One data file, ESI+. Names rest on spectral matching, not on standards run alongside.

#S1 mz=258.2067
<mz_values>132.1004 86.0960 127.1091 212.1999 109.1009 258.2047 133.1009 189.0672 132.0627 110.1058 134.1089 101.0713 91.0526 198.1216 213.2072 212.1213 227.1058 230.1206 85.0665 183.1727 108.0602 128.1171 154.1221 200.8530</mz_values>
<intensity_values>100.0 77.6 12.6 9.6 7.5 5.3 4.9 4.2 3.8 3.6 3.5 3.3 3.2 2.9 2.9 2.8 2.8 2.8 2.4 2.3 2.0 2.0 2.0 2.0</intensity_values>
<annotation>"C6H14NO2+ (C8H14O lost)" "C5H12N+ (C9H16O3 lost)" "" "C13H26NO+ (CH2O2 lost)" "C8H13+ (C6H15NO3 lost)" "precursor" "" "" "" "" "" "" "" "" "" "" "" "" "" "" "" "" "" ""</annotation>
Interpretation: Tentative composition C14H28NO3+. RT = 3.8 min

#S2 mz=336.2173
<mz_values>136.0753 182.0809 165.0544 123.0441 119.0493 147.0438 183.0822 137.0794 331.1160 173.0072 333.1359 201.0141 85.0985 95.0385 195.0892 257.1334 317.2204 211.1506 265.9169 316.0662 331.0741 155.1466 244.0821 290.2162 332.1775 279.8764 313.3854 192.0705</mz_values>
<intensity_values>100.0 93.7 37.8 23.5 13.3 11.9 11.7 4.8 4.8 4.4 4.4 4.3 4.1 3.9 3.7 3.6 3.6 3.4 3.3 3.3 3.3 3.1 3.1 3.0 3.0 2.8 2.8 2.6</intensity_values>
<annotation>"C8H10NO+" "C9H12NO3+ (C10H18O lost)" "C9H9O3+ (C10H21NO lost)" "C7H7O2+" "C8H7O+" "C9H7O2+ (C10H23NO2 lost)" "" "" "" "" "" "" "" "" "" "" "" "" "" "" "" "" "" "" "" "" "" ""</annotation>
Interpretation: C19H29NO4, [M+H]+: C10:0 N-Acyl Tyrosine or an isomer (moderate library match). CCCCCCCCCC(=O)NC(Cc1ccc(O)cc1)C(=O)O. Belongs to Organic acids and derivatives / Carboxylic acids and derivatives. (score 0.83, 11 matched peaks). RT = 3.8 min

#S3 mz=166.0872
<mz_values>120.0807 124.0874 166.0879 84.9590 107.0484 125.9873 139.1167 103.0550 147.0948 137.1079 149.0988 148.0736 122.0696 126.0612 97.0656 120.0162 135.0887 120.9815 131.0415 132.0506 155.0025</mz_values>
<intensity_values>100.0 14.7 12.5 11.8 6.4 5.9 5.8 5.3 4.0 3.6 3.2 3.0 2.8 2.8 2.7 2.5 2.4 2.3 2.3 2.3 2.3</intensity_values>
<annotation>"C8H10N+ (CH2O2 lost)" "" "precursor" "" "C7H7O+ (C2H5NO lost)" "" "" "C8H7+ (CH5NO2 lost)" "" "" "" "" "" "" "" "" "" "" "" "" ""</annotation>
Interpretation: The ion is C9H12NO2+. RT = 4.2 min.
Structure candidates, most likely first: Cinnamic acid, O=C(O)C=Cc1ccccc1 as [M+NH4]+ 30%; Phenylalanine, NC(Cc1ccccc1)C(=O)O as [M+H]+ 3%; none of these 67%

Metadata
Source given for the study: Escherichia coli
Instrument: maXis 4G
Material: culture supernatant
Extract: solid-phase extraction, methanol eluate
Medium: tryptic soy broth
Study: AMG Bloom Attack
Accession: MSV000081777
